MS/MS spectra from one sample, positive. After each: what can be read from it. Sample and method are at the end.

dict(spectrum=1, z="1+", selectedIonMz=722.5180, peak_mz=[720.188, 704.488, 581.493, 482.256, 364.260, 362.253, 361.276, 359.263, 266.283, 201.166, 186.077, 185.123, 185.078, 184.073, 135.116], I=[47, 94, 240, 78, 743, 55, 133, 970, 94, 53, 99, 54, 292, 999, 46], annotation=["", "", "", "", "C18H39NO4P+", "", "C23H37O3+", "C26H33N+•", "", "", "", "", "", "C5H15NO4P+", "C10H15+"])
Call: The ion is C41H73NO7P+. Likely class: Glycerophospholipids. Estimated probability 1.00. RT = 6.3 min

dict(spectrum=2, z="1+", selectedIonMz=774.5477, peak_mz=[633.524, 508.280, 390.276, 385.274, 186.078, 185.076, 184.072], I=[282, 62, 573, 999, 48, 115, 491], annotation=["", "", "C20H41NO4P+", "", "", "", ""])
Call: The ion is C45H77NO7P+. Likely class: Glycerophospholipids. Estimated probability 1.00. RT = 6.7 min

dict(spectrum=3, z="1+", selectedIonMz=574.4838, peak_mz=[557.458, 556.451, 556.420, 539.451, 539.375, 521.434, 519.795, 515.325, 514.325, 475.390, 473.364, 460.354, 459.343, 373.318, 369.314, 315.231, 301.219, 295.233, 279.233, 277.216, 209.159, 121.102], I=[999, 105, 47, 183, 38, 90, 21, 50, 24, 23, 82, 62, 25, 63, 20, 21, 20, 44, 132, 184, 29, 23], annotation=["C36H61O4+ (NH3 lost)", "C36H60O4+•", "", "C36H59O3+ (H2O + NH3 lost)", "", "", "", "", "", "", "C30H49O4+", "", "", "", "", "", "", "", "C18H31O2+", "C18H29O2+", "", ""])
Call: The ion is C36H64NO4+. Estimated probability 0.99. RT = 3.4 min

dict(spectrum=4, z="1+", selectedIonMz=796.5482, peak_mz=[796.545, 737.476, 711.539, 652.498, 652.469, 613.480, 524.311, 465.237, 184.070], I=[999, 123, 86, 13, 11, 105, 8, 7, 6], annotation=["C42H80NNaO9P+ (precursor)", "C39H71NaO9P+ (C3H9N lost)", "", "", "", "", "C26H48NNaO6P+", "C23H39NaO6P+", ""])
Call: [M+Na]+ of PC 34:2;O, C42H80NO9P. Estimated probability 0.96. RT = 5.6 min

dict(spectrum=5, z="1+", selectedIonMz=695.5089, peak_mz=[695.510, 636.436, 580.578, 580.540, 512.445, 472.456], I=[999, 272, 6, 29, 185, 7], annotation=["C37H73N2NaO6P+ (precursor)", "C34H64NNaO6P+ (C3H9N lost)", "", "", "", ""])
Call: C37H73N2NaO6P+; most likely C37H73N2O6P as [M+Na]+. No structure assigned. Likely class: Sphingolipids. Estimated probability 0.98. RT = 4.5 min

dict(spectrum=6, z="1+", selectedIonMz=862.6281, peak_mz=[862.622, 844.615, 682.560, 538.519, 520.510, 502.499, 490.498, 282.282, 264.268], I=[995, 999, 58, 130, 878, 108, 23, 33, 252], annotation=["C46H88NO13+ (precursor)", "C46H86NO12+ (H2O lost)", "C40H76NO7+", "C34H68NO3+", "C34H66NO2+", "", "", "C18H36NO+", "C18H34N+"])
Call: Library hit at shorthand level: Hex2Cer 18:1;O2/16:0 | C46H87NO13 | [M+H]+. (dihexosylceramide). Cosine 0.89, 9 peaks. RT = 5.9 min

dict(spectrum=7, z="1+", selectedIonMz=826.5384, peak_mz=[826.537, 808.588, 767.544, 767.521, 767.457, 651.517, 643.471, 621.482, 184.072, 146.982], I=[999, 10, 8, 5, 109, 6, 129, 12, 13, 6], annotation=["C46H78NNaO8P+ (precursor)", "", "", "", "", "", "", "", "", "C2H5NaO4P+"])
Call: C46H78NNaO8P+; most likely C46H78NO8P as [M+Na]+. No structure assigned. Likely class: Glycerophospholipids. Estimated probability 0.98. RT = 5.7 min

dict(spectrum=8, z="1+", selectedIonMz=528.3090, peak_mz=[528.311, 511.430, 511.390, 511.349, 510.318, 510.302, 510.285, 493.412, 492.314, 485.232, 465.389, 451.366, 447.372, 387.291, 383.143, 356.289, 313.262, 198.050, 184.072, 177.136, 131.087, 59.074], I=[999, 20, 15, 17, 43, 78, 17, 25, 10, 15, 14, 9, 63, 415, 26, 52, 20, 16, 20, 12, 15, 12], annotation=["C27H47NO7P+ (precursor)", "", "", "", "", "C27H45NO6P+ (H2O lost)", "", "", "", "", "", "", "", "C25H39O3+", "", "", "", "", "", "", "", ""])
Call: lysophosphatidylethanolamine; LPE 22:5; C27H46NO7P; [M+H]+. RT = 1.5 min

dict(spectrum=9, z="1+", selectedIonMz=764.5185, peak_mz=[764.524, 753.561, 753.514, 752.522, 725.574, 717.478, 717.448, 705.454, 705.429, 693.434, 623.500, 593.456, 581.485, 581.468, 581.446, 579.553, 579.528, 570.464, 569.455, 559.490, 547.462, 184.074], I=[999, 18, 21, 215, 9, 8, 29, 43, 23, 27, 15, 40, 9, 18, 53, 6, 21, 18, 7, 15, 9, 21], annotation=["C41H76NNaO8P+ (precursor)", "", "", "", "", "", "", "", "", "C36H65NNaO8P+•", "C39H68NaO4+", "", "", "", "", "", "", "", "", "C40H63O+", "", ""])
Call: The ion is C41H76NNaO8P+. Likely class: Glycerophospholipids. Estimated probability 0.97. RT = 5.6 min

dict(spectrum=10, z="1+", selectedIonMz=493.3894, peak_mz=[493.390, 476.309, 475.382, 475.352, 457.369, 447.403, 439.359, 433.369, 433.268, 429.373, 420.249, 415.365, 415.351, 405.329, 397.358, 364.181, 363.186, 363.169, 341.236, 307.102, 201.159, 184.074], I=[999, 222, 381, 42, 351, 57, 268, 166, 42, 44, 75, 39, 161, 54, 54, 79, 38, 90, 107, 47, 41, 46], annotation=["C30H53O5+ (precursor)", "", "C30H51O4+ (H2O lost)", "", "C30H49O3+ (2 H2O lost)", "", "C30H47O2+ (3 H2O lost)", "C28H49O3+ (C2H4O2 lost)", "", "C29H49O2+ (CH2O2 + H2O lost)", "", "", "", "", "", "", "", "", "", "", "", "C9H12O4+•"])
Call: The ion is C30H53O5+. Estimated probability 0.97. RT = 1.3 min

dict(spectrum=11, z="1+", selectedIonMz=469.3904, peak_mz=[469.389, 451.379, 433.369, 415.359, 409.368, 405.374, 397.348, 391.357, 369.355, 367.361, 349.350, 349.168, 309.243, 291.231, 279.238, 263.237, 245.225, 175.148, 147.114, 133.100, 121.100, 85.029], I=[999, 135, 897, 791, 67, 52, 144, 94, 28, 106, 62, 48, 21, 172, 21, 37, 26, 20, 24, 21, 23, 21], annotation=["C28H53O5+ (precursor)", "C28H51O4+ (H2O lost)", "C28H49O3+ (2 H2O lost)", "C28H47O2+ (3 H2O lost)", "C26H49O3+ (C2H4O2 lost)", "C27H49O2+ (CH2O2 + H2O lost)", "C28H45O+ (H8O4 lost)", "C26H47O2+ (C2H6O3 lost)", "", "", "C24H45O+", "", "", "", "", "C18H31O+", "", "", "", "", "", ""])
Call: C28H53O5+; most likely C28H52O5 as [M+H]+. No structure assigned. Estimated probability 0.86. RT = 1.5 min

dict(spectrum=12, z="1+", selectedIonMz=906.6080, peak_mz=[889.599, 889.570, 889.537, 889.521, 862.508, 846.535, 807.604, 807.569, 806.573, 806.545, 650.305, 629.548, 341.304, 184.072], I=[111, 59, 34, 32, 61, 51, 38, 41, 104, 29, 39, 999, 52, 27], annotation=["", "", "", "", "", "", "", "", "C46H81NO8P+", "", "", "", "C21H41O3+", ""])
Call: PI 38:3, C47H85O13P, [M+NH4]+; phosphatidylinositol by its class-specific fragments. RT = 6.1 min

dict(spectrum=13, z="1+", selectedIonMz=419.3164, peak_mz=[419.318, 293.178, 275.163, 167.035, 153.055, 149.023, 127.149, 85.103, 71.088, 57.073], I=[999, 90, 186, 19, 27, 806, 101, 80, 117, 47], annotation=["C26H43O4+ (precursor)", "", "", "", "", "C8H5O3+", "C9H19+", "", "", ""])
Call: The ion is C26H43O4+. Another ion of the same compound would help confirm this. Estimated probability 0.93. RT = 4.9 min

dict(spectrum=14, z="1+", selectedIonMz=143.1175, peak_mz=[143.118, 125.130, 125.096, 125.060, 102.092, 101.108, 101.071, 101.034, 97.103, 84.082, 83.086, 83.050, 82.997, 69.074, 60.047, 59.063, 58.068, 55.058], I=[999, 23, 16, 17, 401, 567, 18, 60, 13, 258, 12, 17, 15, 22, 178, 385, 12, 26], annotation=["C7H15N2O+ (precursor)", "", "", "", "C5H12NO+ (C2H3N lost)", "C5H13N2+ (C2H2O lost)", "", "", "", "C5H10N+ (C2H5NO lost)", "", "", "", "", "", "", "", ""])
Call: The ion is C7H15N2O+. Estimated probability 0.97. RT = 3.0 min

dict(spectrum=15, z="1+", selectedIonMz=214.1548, peak_mz=[214.155, 197.153, 197.128, 197.085, 196.143, 172.153, 161.128, 155.081, 155.049, 154.976, 141.086, 141.000, 130.100, 128.094, 127.087, 113.034, 88.047, 85.040, 84.088, 77.040, 57.071], I=[627, 65, 999, 74, 41, 23, 30, 412, 33, 25, 28, 50, 27, 58, 243, 512, 22, 187, 64, 72, 39], annotation=["C10H20N3O2+ (precursor)", "", "C10H17N2O2+ (NH3 lost)", "", "", "", "", "C7H11N2O2+ (C3H9N lost)", "", "", "", "", "", "", "C6H11N2O+ (C4H9NO lost)", "C4H5N2O2+", "", "C3H5N2O+", "", "C6H5+", ""])
Call: Tentative composition C10H20N3O2+. Estimated probability 0.74. RT = 2.8 min

dict(spectrum=16, z="1+", selectedIonMz=762.6389, peak_mz=[760.158, 385.273, 186.078, 185.076, 184.073, 125.000], I=[88, 22, 188, 414, 999, 39], annotation=["", "", "", "", "C5H15NO4P+", ""])
Call: Lipid: PC O-35:0 (C43H88NO7P, [M+H]+). RT = 6.8 min

dict(spectrum=17, z="1+", selectedIonMz=810.6021, peak_mz=[810.602, 808.017, 627.534, 526.330, 524.372, 185.169, 184.963, 184.073, 125.000, 86.098], I=[999, 43, 5, 6, 13, 5, 10, 217, 20, 7], annotation=["C46H85NO8P+ (precursor)", "", "", "", "C26H55NO7P+", "", "", "C5H15NO4P+", "C2H6O4P+", ""])
Call: [M+H]+ of PC 38:4, C46H84NO8P (rule-based lipid annotation). Only the total of carbons and double bonds is known. RT = 6.9 min

dict(spectrum=18, z="1+", selectedIonMz=768.5773, peak_mz=[768.579, 751.548, 579.536], I=[165, 103, 999], annotation=["C40H83NO10P+ (precursor)", "C40H80O10P+ (NH3 lost)", "C37H71O4+"])
Call: C40H83NO10P+; most likely C40H79O10P as [M+NH4]+. No structure assigned. Likely class: Glycerophospholipids. Estimated probability 0.99. RT = 6.3 min

dict(spectrum=19, z="1+", selectedIonMz=760.4918, peak_mz=[758.161, 577.518, 504.344, 496.341, 478.328, 185.169, 185.066, 184.963, 184.858, 184.073, 166.062, 125.000, 86.098], I=[206, 34, 36, 78, 25, 60, 51, 62, 75, 999, 26, 118, 45], annotation=["", "", "", "C24H51NO7P+", "", "", "", "", "", "C5H15NO4P+", "", "C2H6O4P+", "C5H12N+"])
Call: Level 4: C43H71NO8P+. RT = 6.7 min

dict(spectrum=20, z="1+", selectedIonMz=342.3375, peak_mz=[342.335, 325.344, 325.310, 325.247, 325.148, 307.300, 307.262, 289.292, 283.142, 282.266, 269.249, 230.053, 227.196, 199.168, 163.147, 153.066, 149.135, 102.091, 88.110, 85.102, 71.089, 57.073], I=[509, 85, 999, 82, 75, 159, 70, 175, 91, 88, 57, 66, 66, 64, 53, 75, 57, 53, 64, 66, 60, 71], annotation=["C21H44NO2+ (precursor)", "", "C21H41O2+ (NH3 lost)", "", "", "C21H39O+ (H2O + NH3 lost)", "", "", "", "", "C17H33O2+ (C4H11N lost)", "", "", "", "", "", "", "", "", "C6H13+", "", ""])
Call: The ion is C21H44NO2+. Estimated probability 0.98. RT = 4.1 min

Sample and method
Organism: Homo sapiens
This injection: material: plasma
Data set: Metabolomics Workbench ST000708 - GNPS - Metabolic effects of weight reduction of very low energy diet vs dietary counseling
